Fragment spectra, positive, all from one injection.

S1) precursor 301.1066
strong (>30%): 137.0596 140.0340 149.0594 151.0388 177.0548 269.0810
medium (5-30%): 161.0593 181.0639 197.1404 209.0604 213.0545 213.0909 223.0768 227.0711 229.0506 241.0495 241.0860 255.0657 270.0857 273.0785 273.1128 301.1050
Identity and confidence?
Composition C17H17O5+; not identified further. (p = 1.00). RT = 9.0 min.
Peaks: 137.0596: C8H9O2+; 149.0594: C9H9O2+; 151.0388: C8H7O3+; 161.0593: C10H9O2+; 177.0548: C10H9O3+; 181.0639: C13H9O+; 209.0604: C14H9O2+ (loss of C3H8O3); 213.0545: C13H9O3+ (loss of C4H8O2); 213.0909: C14H13O2+ (loss of C3H4O3); 223.0768: C15H11O2+ (loss of C2H6O3); 227.0711: C14H11O3+ (loss of C3H6O2); 229.0506: C13H9O4+ (loss of C4H8O); 241.0495: C14H9O4+ (loss of C3H8O); 241.0860: C15H13O3+ (loss of C2H4O2); 255.0657: C15H11O4+ (loss of C2H6O); 269.0810: C16H13O4+ (loss of CH4O); 273.1128: C16H17O4+ (loss of CO); 301.1050: C17H17O5+ precursor

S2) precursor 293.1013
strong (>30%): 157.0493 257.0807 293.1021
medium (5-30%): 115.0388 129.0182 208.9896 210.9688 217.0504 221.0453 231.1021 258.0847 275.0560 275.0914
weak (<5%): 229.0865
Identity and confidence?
Ion C15H17O6+, likely [M+H]+ of C15H16O6; structure open. (p = 0.94). RT = 9.0 min.
Peaks: 115.0388: C5H7O3+; 129.0182: C5H5O4+; 157.0493: C7H9O4+; 217.0504: C12H9O4+ (loss of C3H8O2); 221.0453: C11H9O5+ (loss of C4H8O); 229.0865: C14H13O3+ (loss of CH2O2 + H2O); 231.1021: C14H15O3+ (loss of CH2O3); 257.0807: C15H13O4+ (loss of 2 H2O); 275.0914: C15H15O5+ (loss of H2O); 293.1021: C15H17O6+ precursor
Candidates for C15H16O6 [M+H]+, with the chance of each: Altenuene, COc1cc(O)c2c(c1)C1=CC(O)C(O)CC1(C)OC2=O (0.19); something else (0.81)

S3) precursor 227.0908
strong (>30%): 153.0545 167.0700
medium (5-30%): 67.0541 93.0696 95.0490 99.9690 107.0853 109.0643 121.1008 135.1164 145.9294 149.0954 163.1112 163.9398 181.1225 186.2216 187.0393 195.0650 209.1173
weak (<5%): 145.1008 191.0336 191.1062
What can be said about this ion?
Composition C11H15O5+; not identified further. (p = 0.91). RT = 9.0 min.
Peaks: 67.0541: C5H7+; 93.0696: C7H9+; 95.0490: C6H7O+; 107.0853: C8H11+; 109.0643: C7H9O+; 121.1008: C9H13+; 149.0954: C10H13O+ (loss of CH2O4); 153.0545: C8H9O3+ (loss of C3H6O2); 167.0700: C9H11O3+ (loss of C2H4O2); 195.0650: C10H11O4+ (loss of CH4O)

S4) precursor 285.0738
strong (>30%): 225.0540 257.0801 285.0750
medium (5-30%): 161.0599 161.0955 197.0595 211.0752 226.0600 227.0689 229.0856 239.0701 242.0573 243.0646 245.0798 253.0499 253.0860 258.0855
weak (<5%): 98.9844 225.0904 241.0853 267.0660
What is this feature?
Composition C16H13O5+; not identified further. (p = 1.00). RT = 9.1 min.
Peaks: 161.0599: C10H9O2+; 197.0595: C13H9O2+ (loss of C3H4O3); 211.0752: C14H11O2+ (loss of C2H2O3); 225.0540: C14H9O3+ (loss of C2H4O2); 227.0689: C14H11O3+ (loss of C2H2O2); 229.0856: C14H13O3+ (loss of C2O2); 239.0701: C15H11O3+ (loss of CH2O2); 241.0853: C15H13O3+ (loss of CO2); 243.0646: C14H11O4+ (loss of C2H2O); 253.0499: C15H9O4+ (loss of CH4O); 257.0801: C15H13O4+ (loss of CO); 267.0660: C16H11O4+ (loss of H2O); 285.0750: C16H13O5+ precursor

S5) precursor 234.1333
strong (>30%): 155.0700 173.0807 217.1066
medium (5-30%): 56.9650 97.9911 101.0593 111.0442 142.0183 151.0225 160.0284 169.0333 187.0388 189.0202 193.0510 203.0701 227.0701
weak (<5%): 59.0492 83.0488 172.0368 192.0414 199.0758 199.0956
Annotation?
Composition C10H20NO5+; not identified further. (p = 0.94). RT = 9.1 min.
Peaks: 59.0492: C3H7O+; 83.0488: C5H7O+; 101.0593: C5H9O2+; 111.0442: C6H7O2+; 155.0700: C8H11O3+ (loss of C2H9NO2); 173.0807: C8H13O4+ (loss of C2H7NO); 199.0956: C10H15O4+ (loss of H2O + NH3); 217.1066: C10H17O5+ (loss of NH3)

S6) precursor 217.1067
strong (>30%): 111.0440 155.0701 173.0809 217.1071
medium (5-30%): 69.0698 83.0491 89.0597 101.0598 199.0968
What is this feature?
Composition C10H17O5+; not identified further. (p = 0.99). RT = 9.1 min.
Peaks: 69.0698: C5H9+; 83.0491: C5H7O+; 89.0597: C4H9O2+; 101.0598: C5H9O2+; 111.0440: C6H7O2+; 155.0701: C8H11O3+ (loss of C2H6O2); 173.0809: C8H13O4+ (loss of C2H4O); 199.0968: C10H15O4+ (loss of H2O); 217.1071: C10H17O5+ precursor

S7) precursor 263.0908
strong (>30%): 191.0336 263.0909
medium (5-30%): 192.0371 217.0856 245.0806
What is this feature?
Composition C14H15O5+; not identified further. (p = 1.00). RT = 9.1 min.
Peaks: 191.0336: C10H7O4+ (loss of C4H8O); 217.0856: C13H13O3+ (loss of CH2O2); 245.0806: C14H13O4+ (loss of H2O); 263.0909: C14H15O5+ precursor

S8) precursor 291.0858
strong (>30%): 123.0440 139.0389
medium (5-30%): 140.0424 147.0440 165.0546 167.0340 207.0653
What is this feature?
[M+H]+, C15H14O6, Oc1cc(O)c2c(c1)OC(c1ccc(O)c(O)c1)C(O)C2, epicatechin [level 2] The isomer 3`,4,4`,5,7-Pentahydroxyflavan (Oc1cc(O)c2c(c1)OC(c1ccc(O)c(O)c1)CC2O) fits about as well. Compound class: Phenylpropanoids and polyketides / Flavonoids. RT = 9.2 min.
Peaks: 123.0440: C7H7O2+; 139.0389: C7H7O3+; 147.0440: C9H7O2+; 165.0546: C9H9O3+; 207.0653: C11H11O4+ (loss of C4H4O2)

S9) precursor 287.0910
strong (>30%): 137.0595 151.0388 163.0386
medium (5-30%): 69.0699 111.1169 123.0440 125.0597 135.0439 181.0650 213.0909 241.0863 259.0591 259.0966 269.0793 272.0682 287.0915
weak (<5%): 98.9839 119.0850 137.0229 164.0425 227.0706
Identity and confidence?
Ion C16H15O5+, likely [M+H]+ of C16H14O5; structure open. Likely class: Isoflavonoids. (p = 0.92). RT = 9.2 min.
Peaks: 69.0699: C5H9+; 119.0850: C9H11+; 123.0440: C7H7O2+; 125.0597: C7H9O2+; 135.0439: C8H7O2+; 137.0229: C7H5O3+; 137.0595: C8H9O2+; 151.0388: C8H7O3+; 163.0386: C9H7O3+; 181.0650: C13H9O+; 213.0909: C14H13O2+ (loss of C2H2O3); 227.0706: C14H11O3+ (loss of C2H4O2); 241.0863: C15H13O3+ (loss of CH2O2); 259.0591: C14H11O5+ (loss of C2H4); 259.0966: C15H15O4+ (loss of CO); 269.0793: C16H13O4+ (loss of H2O); 287.0915: C16H15O5+ precursor

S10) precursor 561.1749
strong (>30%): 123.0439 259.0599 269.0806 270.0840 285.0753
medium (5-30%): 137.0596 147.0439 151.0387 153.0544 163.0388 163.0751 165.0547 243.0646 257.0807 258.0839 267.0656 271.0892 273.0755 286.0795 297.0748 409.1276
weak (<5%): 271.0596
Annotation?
Ion C31H29O10+, likely [M+H]+ of C31H28O10; structure open. (p = 0.99). RT = 9.2 min.
Peaks: 123.0439: C7H7O2+; 137.0596: C8H9O2+; 147.0439: C9H7O2+; 151.0387: C8H7O3+; 153.0544: C8H9O3+; 163.0388: C9H7O3+; 163.0751: C10H11O2+; 165.0547: C9H9O3+; 243.0646: C14H11O4+; 257.0807: C15H13O4+; 259.0599: C14H11O5+; 267.0656: C16H11O4+; 269.0806: C16H13O4+; 271.0596: C15H11O5+; 273.0755: C15H13O5+; 285.0753: C16H13O5+; 297.0748: C17H13O5+; 409.1276: C23H21O7+

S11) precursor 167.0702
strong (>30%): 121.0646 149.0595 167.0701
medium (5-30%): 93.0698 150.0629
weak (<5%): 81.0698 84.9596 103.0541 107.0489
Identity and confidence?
Level 3: related to the [M+H]+ ion of 5-Methylmellein, Cc1ccc(O)c2c1CC(C)OC2=O, with -C2H2 (-26.0157 Da). Formula C9H10O3, [M+H]+. Likely change: C2H2 fewer. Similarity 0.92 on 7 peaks. RT = 9.3 min.
Peaks: 93.0698: C7H9+ (loss of C2H2O3); 103.0541: C8H7+ (loss of CH2O2 + H2O); 107.0489: C7H7O+ (loss of C2H4O2); 121.0646: C8H9O+ (loss of CH2O2); 149.0595: C9H9O2+ (loss of H2O); 167.0701: C9H11O3+ precursor

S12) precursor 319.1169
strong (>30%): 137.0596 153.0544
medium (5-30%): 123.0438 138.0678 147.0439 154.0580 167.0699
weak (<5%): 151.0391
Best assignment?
Ion C17H19O6+, likely [M+H]+ of C17H18O6; structure open. Likely class: Flavonoids. (p = 0.98). RT = 9.3 min.
Peaks: 123.0438: C7H7O2+; 137.0596: C8H9O2+; 147.0439: C9H7O2+; 151.0391: C8H7O3+; 153.0544: C8H9O3+; 167.0699: C9H11O3+
Candidates for C17H18O6 [M+H]+, with the chance of each: Epicatechin 5,3'-dimethyl ether, COc1cc(C2Oc3cc(O)cc(OC)c3CC2O)ccc1O (0.13); Catechin 7,4'-dimethyl ether, COc1cc(O)c2c(c1)OC(c1ccc(OC)c(O)c1)C(O)C2 (0.05); something else (0.82)

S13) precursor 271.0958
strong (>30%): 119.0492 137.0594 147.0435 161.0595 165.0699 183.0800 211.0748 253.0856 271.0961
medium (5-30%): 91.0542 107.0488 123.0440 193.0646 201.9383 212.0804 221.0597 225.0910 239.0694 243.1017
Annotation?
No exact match. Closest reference: Rhapontigenin, COc1ccc(C=Cc2cc(O)cc(O)c2)cc1O ([M+H]+ 259.0965), shifted by +12.0000 (+C). So [M+H]+ of C16H14O4. The link is tentative. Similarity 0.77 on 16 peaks. RT = 9.3 min.
Peaks: 91.0542: C7H7+; 107.0488: C7H7O+; 119.0492: C8H7O+; 123.0440: C7H7O2+; 137.0594: C8H9O2+; 147.0435: C9H7O2+; 161.0595: C10H9O2+; 165.0699: C13H9+; 183.0800: C13H11O+ (loss of C3H4O3); 193.0646: C14H9O+ (loss of C2H6O3); 211.0748: C14H11O2+ (loss of C2H4O2); 221.0597: C15H9O2+ (loss of CH6O2); 225.0910: C15H13O2+ (loss of CH2O2); 239.0694: C15H11O3+ (loss of CH4O); 243.1017: C15H15O3+ (loss of CO); 253.0856: C16H13O3+ (loss of H2O); 271.0961: C16H15O4+ precursor

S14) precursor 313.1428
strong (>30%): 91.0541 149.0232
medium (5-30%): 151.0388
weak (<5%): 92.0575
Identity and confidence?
Benzyl butyl phthalate, CCCCOC(=O)c1ccccc1C(=O)OCc1ccccc1 or a close isomer (C19H20O4, [M+H]+). Likely class: Benzene and substituted derivatives. (p = 0.96). RT = 9.3 min.
Peaks: 91.0541: C7H7+; 149.0232: C8H5O3+; 151.0388: C8H7O3+
Candidates for C19H20O4 [M+H]+, with the chance of each: Benzyl butyl phthalate, CCCCOC(=O)c1ccccc1C(=O)OCc1ccccc1 (0.47); something else (0.53)

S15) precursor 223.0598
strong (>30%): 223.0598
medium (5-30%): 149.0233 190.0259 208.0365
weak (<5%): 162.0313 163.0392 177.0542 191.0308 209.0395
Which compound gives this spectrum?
Ion C11H11O5+, likely [M+H]+ of C11H10O5; structure open. (p = 0.95). RT = 9.3 min.
Peaks: 149.0233: C8H5O3+ (loss of C3H6O2); 163.0392: C9H7O3+ (loss of C2H4O2); 177.0542: C10H9O3+ (loss of CH2O2); 223.0598: C11H11O5+ precursor

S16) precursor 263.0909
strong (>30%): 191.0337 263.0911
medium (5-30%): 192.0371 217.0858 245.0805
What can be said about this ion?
Composition C14H15O5+; not identified further. (p = 1.00). RT = 9.3 min.
Peaks: 191.0337: C10H7O4+ (loss of C4H8O); 217.0858: C13H13O3+ (loss of CH2O2); 245.0805: C14H13O4+ (loss of H2O); 263.0911: C14H15O5+ precursor

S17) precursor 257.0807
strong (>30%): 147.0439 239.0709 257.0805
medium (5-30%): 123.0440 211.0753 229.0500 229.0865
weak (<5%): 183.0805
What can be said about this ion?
Composition C15H13O4+; not identified further. (p = 1.00). RT = 9.3 min.
Peaks: 123.0440: C7H7O2+; 147.0439: C9H7O2+; 183.0805: C13H11O+ (loss of C2H2O3); 211.0753: C14H11O2+ (loss of CH2O2); 229.0500: C13H9O4+ (loss of C2H4); 229.0865: C14H13O3+ (loss of CO); 239.0709: C15H11O3+ (loss of H2O); 257.0805: C15H13O4+ precursor

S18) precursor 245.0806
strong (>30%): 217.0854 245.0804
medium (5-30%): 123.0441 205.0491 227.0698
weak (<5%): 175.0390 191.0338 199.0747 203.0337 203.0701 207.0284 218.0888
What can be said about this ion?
Composition C14H13O4+; not identified further. May be an in-source fragment. (p = 1.00). RT = 9.3 min.
Peaks: 123.0441: C7H7O2+; 175.0390: C10H7O3+ (loss of C4H6O); 191.0338: C10H7O4+ (loss of C4H6); 199.0747: C13H11O2+ (loss of CH2O2); 203.0337: C11H7O4+ (loss of C3H6); 203.0701: C12H11O3+ (loss of C2H2O); 205.0491: C11H9O4+ (loss of C3H4); 217.0854: C13H13O3+ (loss of CO); 227.0698: C14H11O3+ (loss of H2O); 245.0804: C14H13O4+ precursor

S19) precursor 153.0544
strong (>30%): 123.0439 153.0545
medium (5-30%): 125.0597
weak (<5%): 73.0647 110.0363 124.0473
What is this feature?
Composition C8H9O3+; not identified further. (p = 1.00). RT = 9.4 min.
Peaks: 123.0439: C7H7O2+ (loss of CH2O); 125.0597: C7H9O2+ (loss of CO); 153.0545: C8H9O3+ precursor
Candidates for C8H8O3 [M+H]+, with the chance of each: Vanillin, COc1cc(C=O)ccc1O (0.09); 2-(methoxymethyl)cyclohexa-2,5-diene-1,4-dione, COCC1=CC(=O)C=CC1=O (0.09); 3,4-Methylenedioxyanisole, COc1ccc2c(c1)OCO2 (0.08); 4-Hydroxy-2-methoxybenzaldehyde, COc1cc(O)ccc1C=O (0.06); COc1cccc2c1OCO2 (0.04); something else (0.64)

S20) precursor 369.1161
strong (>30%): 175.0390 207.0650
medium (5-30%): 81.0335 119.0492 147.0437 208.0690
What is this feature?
Composition C17H21O9+; not identified further. Likely class: Cinnamic acids and derivatives. (p = 1.00). RT = 9.4 min.
Peaks: 81.0335: C5H5O+; 119.0492: C8H7O+; 147.0437: C9H7O2+; 175.0390: C10H7O3+; 207.0650: C11H11O4+

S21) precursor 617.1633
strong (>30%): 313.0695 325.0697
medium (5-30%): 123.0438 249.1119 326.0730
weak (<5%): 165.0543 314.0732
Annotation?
Composition C33H29O12+; not identified further. (p = 0.95). RT = 9.4 min.
Peaks: 123.0438: C7H7O2+; 165.0543: C9H9O3+; 249.1119: C14H17O4+; 313.0695: C17H13O6+; 325.0697: C18H13O6+

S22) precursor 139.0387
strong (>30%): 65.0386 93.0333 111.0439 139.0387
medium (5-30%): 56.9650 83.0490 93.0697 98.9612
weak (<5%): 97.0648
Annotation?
Composition C7H7O3+; not identified further. May be an in-source fragment. (p = 1.00). RT = 9.4 min.
Peaks: 65.0386: C5H5+ (loss of C2H2O3); 83.0490: C5H7O+ (loss of C2O2); 93.0333: C6H5O+ (loss of CH2O2); 111.0439: C6H7O2+ (loss of CO); 139.0387: C7H7O3+ precursor

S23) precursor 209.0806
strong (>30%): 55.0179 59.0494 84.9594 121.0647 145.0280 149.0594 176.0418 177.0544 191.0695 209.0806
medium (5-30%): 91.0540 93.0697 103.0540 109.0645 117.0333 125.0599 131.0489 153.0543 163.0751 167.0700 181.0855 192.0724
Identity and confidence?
Tentative: Sinapaldehyde (C11H12O4, [M+H]+), COc1cc(C=CC=O)cc(OC)c1O, or a close isomer. Class: Benzenoids / Phenols. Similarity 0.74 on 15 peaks. RT = 9.4 min.
Peaks: 55.0179: C3H3O+; 91.0540: C7H7+; 93.0697: C7H9+; 103.0540: C8H7+; 117.0333: C8H5O+ (loss of C3H8O3); 121.0647: C8H9O+ (loss of C3H4O3); 131.0489: C9H7O+ (loss of C2H6O3); 145.0280: C9H5O2+ (loss of C2H8O2); 149.0594: C9H9O2+ (loss of C2H4O2); 153.0543: C8H9O3+ (loss of C3H4O); 177.0544: C10H9O3+ (loss of CH4O); 191.0695: C11H11O3+ (loss of H2O); 209.0806: C11H13O4+ precursor

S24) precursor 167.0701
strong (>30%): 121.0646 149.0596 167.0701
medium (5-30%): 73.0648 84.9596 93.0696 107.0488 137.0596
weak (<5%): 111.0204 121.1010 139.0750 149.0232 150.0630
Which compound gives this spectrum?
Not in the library, but it fragments like 5-Methylmellein (Cc1ccc(O)c2c1CC(C)OC2=O) offset by -26.0157 = -C2H2. Formula C9H10O3, [M+H]+. Treat the relationship as a lead only. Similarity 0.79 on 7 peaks. Co-elutes with S23, which gives this ion as a fragment: possibly formed in the source. RT = 9.4 min.
Peaks: 93.0696: C7H9+ (loss of C2H2O3); 107.0488: C7H7O+ (loss of C2H4O2); 121.0646: C8H9O+ (loss of CH2O2); 139.0750: C8H11O2+ (loss of CO); 149.0596: C9H9O2+ (loss of H2O); 167.0701: C9H11O3+ precursor

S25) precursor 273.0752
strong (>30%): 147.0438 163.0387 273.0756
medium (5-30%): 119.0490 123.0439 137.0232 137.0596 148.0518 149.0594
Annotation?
Composition C15H13O5+; not identified further. (p = 0.99). RT = 9.5 min.
Peaks: 119.0490: C8H7O+; 123.0439: C7H7O2+; 137.0232: C7H5O3+; 137.0596: C8H9O2+; 147.0438: C9H7O2+; 149.0594: C9H9O2+; 163.0387: C9H7O3+; 273.0756: C15H13O5+ precursor

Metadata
The study covers: Bacteria, Fungi
Instrument: Q Exactive Plus
This injection: material: wood shavings extract; method: reverse phase LC-MS/MS, Q Exactive Plus; extract: 50% methanol soak
Title: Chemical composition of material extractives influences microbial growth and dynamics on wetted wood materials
